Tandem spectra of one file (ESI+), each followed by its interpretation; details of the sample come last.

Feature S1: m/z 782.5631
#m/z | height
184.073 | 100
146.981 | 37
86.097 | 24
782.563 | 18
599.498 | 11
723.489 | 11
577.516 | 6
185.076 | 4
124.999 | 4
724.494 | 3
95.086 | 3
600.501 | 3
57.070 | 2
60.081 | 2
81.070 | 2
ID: Ion formula C42H82NNaO8P+; adduct and structure open. Likely class: Glycerophospholipids. Retention 12.3 min. CE 30.
Peak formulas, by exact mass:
- 86.097 C5H12N+
- 146.981 C2H5NaO4P+
- 577.516 C35H70NaO4+
- 782.563 precursor

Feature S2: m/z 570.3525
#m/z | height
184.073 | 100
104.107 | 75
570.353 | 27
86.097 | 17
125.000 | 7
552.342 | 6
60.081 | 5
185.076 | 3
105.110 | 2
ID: lysophosphatidylcholine; LPC 22:5; C30H52NO7P; [M+H]+. Retention 12.3 min. CE 30.
Peak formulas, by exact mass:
- 60.081 C3H10N+
- 86.097 C5H12N+
- 104.107 C5H14NO+
- 125.000 C2H6O4P+
- 184.073 C5H15NO4P+
- 570.353 precursor

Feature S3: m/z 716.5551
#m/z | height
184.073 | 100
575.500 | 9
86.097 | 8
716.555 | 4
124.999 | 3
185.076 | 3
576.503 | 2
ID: Level 3: PC O-32:2 | C40H78NO7P | [M+H]+. Only the total of carbons and double bonds is known. Retention 12.3 min. CE 30.
Peak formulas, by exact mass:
- 86.097 C5H12N+
- 184.073 C5H15NO4P+
- 716.555 precursor

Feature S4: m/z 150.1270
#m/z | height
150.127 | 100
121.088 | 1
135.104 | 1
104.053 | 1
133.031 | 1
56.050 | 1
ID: Ion formula C10H16N+; adduct and structure open. Retention 12.4 min. CE 30.
Peak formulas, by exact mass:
- 56.050 C3H6N+ (loss of C7H10)
- 121.088 C8H11N+•
- 135.104 C9H13N+•
- 150.127 precursor

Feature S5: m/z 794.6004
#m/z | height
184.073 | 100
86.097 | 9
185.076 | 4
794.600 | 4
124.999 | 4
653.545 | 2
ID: ether phosphatidylcholine; PC O-38:5; C46H84NO7P; [M+H]+. Retention 12.4 min. CE 30.
Peak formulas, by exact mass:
- 86.097 C5H12N+
- 184.073 C5H15NO4P+
- 794.600 precursor

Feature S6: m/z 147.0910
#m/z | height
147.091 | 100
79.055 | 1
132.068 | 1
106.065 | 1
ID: Ion formula C9H11N2+; adduct and structure open. Retention 12.4 min. CE 30.
Peak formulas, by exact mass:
- 79.055 C6H7+ (loss of C3H4N2)
- 106.065 C7H8N+ (loss of C2H3N)
- 132.068 C8H8N2+•
- 147.091 precursor

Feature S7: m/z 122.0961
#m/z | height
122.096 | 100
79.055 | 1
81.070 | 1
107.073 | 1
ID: Ion formula C8H12N+; adduct and structure open. Retention 12.4 min. CE 30.
Peak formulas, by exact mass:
- 79.055 C6H7+ (loss of C2H5N)
- 81.070 C6H9+ (loss of C2H3N)
- 107.073 C7H9N+•
- 122.096 precursor

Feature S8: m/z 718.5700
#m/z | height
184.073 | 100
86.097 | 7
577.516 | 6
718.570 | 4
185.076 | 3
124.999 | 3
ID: Level 3: PC O-32:1 | C40H80NO7P | [M+H]+. Retention 12.4 min. CE 30.
Peak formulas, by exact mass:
- 86.097 C5H12N+
- 184.073 C5H15NO4P+
- 718.570 precursor

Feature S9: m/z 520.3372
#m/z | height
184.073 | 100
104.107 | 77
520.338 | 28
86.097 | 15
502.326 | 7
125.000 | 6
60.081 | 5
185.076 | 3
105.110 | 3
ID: [M+H]+ of LPC 18:2, C26H50NO7P (rule-based lipid annotation). Retention 12.4 min. CE 30.
Peak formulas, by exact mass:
- 60.081 C3H10N+
- 86.097 C5H12N+
- 104.107 C5H14NO+
- 125.000 C2H6O4P+
- 184.073 C5H15NO4P+
- 520.338 precursor

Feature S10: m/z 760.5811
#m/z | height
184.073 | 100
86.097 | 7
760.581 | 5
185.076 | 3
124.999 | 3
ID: Fragments are those of a phosphatidylcholine. Mass fits PC 34:1, C42H82NO8P, as [M+H]+. Retention 12.4 min. CE 30.
Peak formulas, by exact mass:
- 86.097 C5H12N+
- 184.073 C5H15NO4P+
- 760.581 precursor

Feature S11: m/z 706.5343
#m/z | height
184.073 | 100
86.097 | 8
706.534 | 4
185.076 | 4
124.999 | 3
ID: phosphatidylcholine; PC 30:0; C38H76NO8P; [M+H]+. Retention 12.4 min. CE 30.
Peak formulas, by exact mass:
- 86.097 C5H12N+
- 184.073 C5H15NO4P+
- 706.534 precursor

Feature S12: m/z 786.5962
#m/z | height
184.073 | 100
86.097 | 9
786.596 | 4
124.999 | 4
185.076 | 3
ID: [M+H]+ of PC 36:2, C44H84NO8P (rule-based lipid annotation). Retention 12.4 min. CE 30.
Peak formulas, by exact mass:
- 86.097 C5H12N+
- 124.999 C2H6O4P+
- 184.073 C5H15NO4P+
- 786.596 precursor

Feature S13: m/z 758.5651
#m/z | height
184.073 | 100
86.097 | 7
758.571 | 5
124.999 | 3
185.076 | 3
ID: PC 34:2, C42H80NO8P, [M+H]+; phosphatidylcholine by its class-specific fragments. Retention 12.4 min. CE 30.
Peak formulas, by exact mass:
- 86.097 C5H12N+
- 184.073 C5H15NO4P+
- 758.571 precursor

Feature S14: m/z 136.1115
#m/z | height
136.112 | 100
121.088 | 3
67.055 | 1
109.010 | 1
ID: Ion formula C9H14N+; adduct and structure open. Retention 12.4 min. CE 30.
Peak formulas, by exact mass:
- 67.055 C5H7+ (loss of C4H7N)
- 121.088 C8H11N+•
- 136.112 precursor

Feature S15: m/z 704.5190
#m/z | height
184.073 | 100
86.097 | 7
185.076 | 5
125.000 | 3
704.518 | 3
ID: Level 3: PC 30:1 | C38H74NO8P | [M+H]+. Retention 12.4 min. CE 30.
Peak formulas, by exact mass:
- 86.097 C5H12N+
- 184.073 C5H15NO4P+
- 704.518 precursor

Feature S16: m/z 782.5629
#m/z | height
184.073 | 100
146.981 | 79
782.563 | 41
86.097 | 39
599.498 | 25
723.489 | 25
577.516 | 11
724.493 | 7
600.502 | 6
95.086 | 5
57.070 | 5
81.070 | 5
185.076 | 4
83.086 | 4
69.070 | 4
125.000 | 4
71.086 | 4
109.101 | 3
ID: Ion formula C42H82NNaO8P+; adduct and structure open. Likely class: Glycerophospholipids. Retention 12.4 min. CE 30.
Peak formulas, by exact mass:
- 57.070 C4H9+
- 81.070 C6H9+
- 83.086 C6H11+
- 86.097 C5H12N+
- 95.086 C7H11+
- 146.981 C2H5NaO4P+
- 577.516 C35H70NaO4+
- 782.563 precursor

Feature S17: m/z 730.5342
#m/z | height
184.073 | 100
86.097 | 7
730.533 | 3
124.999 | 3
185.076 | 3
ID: PC 32:2, C40H76NO8P, [M+H]+; phosphatidylcholine by its class-specific fragments. Sum composition; the individual chains are not resolved. Retention 12.4 min. CE 30.
Peak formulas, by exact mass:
- 86.097 C5H12N+
- 184.073 C5H15NO4P+
- 730.533 precursor

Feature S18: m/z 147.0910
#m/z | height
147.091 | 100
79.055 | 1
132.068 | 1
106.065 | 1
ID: Ion formula C9H11N2+; adduct and structure open. Retention 12.5 min. CE 30.
Peak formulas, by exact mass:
- 79.055 C6H7+ (loss of C3H4N2)
- 106.065 C7H8N+ (loss of C2H3N)
- 132.068 C8H8N2+•
- 147.091 precursor

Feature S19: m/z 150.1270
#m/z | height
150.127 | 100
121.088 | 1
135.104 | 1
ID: Ion formula C10H16N+; adduct and structure open. Retention 12.5 min. CE 30.
Peak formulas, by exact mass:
- 121.088 C8H11N+•
- 135.104 C9H13N+•
- 150.127 precursor

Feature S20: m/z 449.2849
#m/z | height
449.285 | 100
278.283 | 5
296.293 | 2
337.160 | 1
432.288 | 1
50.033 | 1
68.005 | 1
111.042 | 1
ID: Unknown. Retention 12.5 min. CE 30.

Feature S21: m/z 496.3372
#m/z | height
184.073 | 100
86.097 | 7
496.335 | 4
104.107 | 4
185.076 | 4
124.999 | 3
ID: Level 3: LPC 16:0 | C24H50NO7P | [M+H]+. Branching and the place of the chain on the backbone are not determined. Retention 12.5 min. CE 30.
Peak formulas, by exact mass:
- 86.097 C5H12N+
- 184.073 C5H15NO4P+
- 496.335 precursor

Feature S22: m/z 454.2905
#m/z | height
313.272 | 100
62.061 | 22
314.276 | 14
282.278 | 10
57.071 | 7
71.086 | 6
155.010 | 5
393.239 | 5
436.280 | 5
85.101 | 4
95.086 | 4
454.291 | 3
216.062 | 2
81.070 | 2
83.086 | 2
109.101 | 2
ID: [M+H]+ of LPE 16:0, C21H44NO7P (rule-based lipid annotation). Branching and the place of the chain on the backbone are not determined. Retention 12.5 min. CE 30.
Peak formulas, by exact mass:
- 57.071 C4H9+
- 62.061 C2H8NO+
- 71.086 C5H11+
- 155.010 C3H8O5P+
- 282.278 C18H36NO+
- 393.239 C19H38O6P+ (loss of C2H7NO)
- 454.291 precursor

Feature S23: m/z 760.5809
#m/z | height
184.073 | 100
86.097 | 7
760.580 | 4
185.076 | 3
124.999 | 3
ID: phosphatidylcholine; PC 34:1; C42H82NO8P; [M+H]+. Retention 12.5 min. CE 30.
Peak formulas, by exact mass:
- 86.097 C5H12N+
- 184.073 C5H15NO4P+
- 760.580 precursor

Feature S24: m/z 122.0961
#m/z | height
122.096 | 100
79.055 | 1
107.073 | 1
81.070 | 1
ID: Ion formula C8H12N+; adduct and structure open. Likely class: Pyridines and derivatives. Retention 12.5 min. CE 30.
Peak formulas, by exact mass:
- 79.055 C6H7+ (loss of C2H5N)
- 81.070 C6H9+ (loss of C2H3N)
- 107.073 C7H9N+•
- 122.096 precursor

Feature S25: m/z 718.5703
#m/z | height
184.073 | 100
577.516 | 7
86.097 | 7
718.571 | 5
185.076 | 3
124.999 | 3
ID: Lipid: PC O-32:1 (C40H80NO7P, [M+H]+). Retention 12.5 min. CE 30.
Peak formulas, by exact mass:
- 86.097 C5H12N+
- 184.073 C5H15NO4P+
- 718.571 precursor

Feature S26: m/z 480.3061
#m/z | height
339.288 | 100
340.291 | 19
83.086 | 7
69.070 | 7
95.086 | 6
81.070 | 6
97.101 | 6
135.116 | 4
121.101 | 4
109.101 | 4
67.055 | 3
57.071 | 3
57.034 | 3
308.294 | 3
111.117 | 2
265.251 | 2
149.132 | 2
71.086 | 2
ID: Level 3: LPE 18:1 | C23H46NO7P | [M+H]+. Retention 12.5 min. CE 30.
Peak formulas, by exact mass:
- 69.070 C5H9+
- 81.070 C6H9+
- 83.086 C6H11+
- 95.086 C7H11+
- 97.101 C7H13+
- 135.116 C10H15+
- 339.288 C21H39O3+

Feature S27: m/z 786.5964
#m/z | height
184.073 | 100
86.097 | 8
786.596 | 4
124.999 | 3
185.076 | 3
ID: Fragments are those of a phosphatidylcholine. Mass fits PC 36:2, C44H84NO8P, as [M+H]+. Only the total of carbons and double bonds is known. Retention 12.5 min. CE 30.
Peak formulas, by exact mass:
- 86.097 C5H12N+
- 184.073 C5H15NO4P+
- 786.596 precursor

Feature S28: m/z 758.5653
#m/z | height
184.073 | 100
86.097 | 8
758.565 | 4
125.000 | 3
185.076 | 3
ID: Level 3: PC 34:2 | C42H80NO8P | [M+H]+. Retention 12.5 min. CE 30.
Peak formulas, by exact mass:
- 86.097 C5H12N+
- 184.073 C5H15NO4P+
- 758.565 precursor

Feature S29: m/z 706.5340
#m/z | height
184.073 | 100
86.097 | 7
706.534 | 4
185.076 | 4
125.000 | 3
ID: phosphatidylcholine; PC 30:0; C38H76NO8P; [M+H]+. Retention 12.5 min. CE 30.
Peak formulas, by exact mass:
- 86.097 C5H12N+
- 184.073 C5H15NO4P+
- 706.534 precursor

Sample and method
Source: Homo sapiens
Strain: RKO
Treatment: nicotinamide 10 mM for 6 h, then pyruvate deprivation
Method: positive mode, HSS T3 reversed phase
Material: colorectal cancer cells
Time: 72 h pyruvate deprivation
Sample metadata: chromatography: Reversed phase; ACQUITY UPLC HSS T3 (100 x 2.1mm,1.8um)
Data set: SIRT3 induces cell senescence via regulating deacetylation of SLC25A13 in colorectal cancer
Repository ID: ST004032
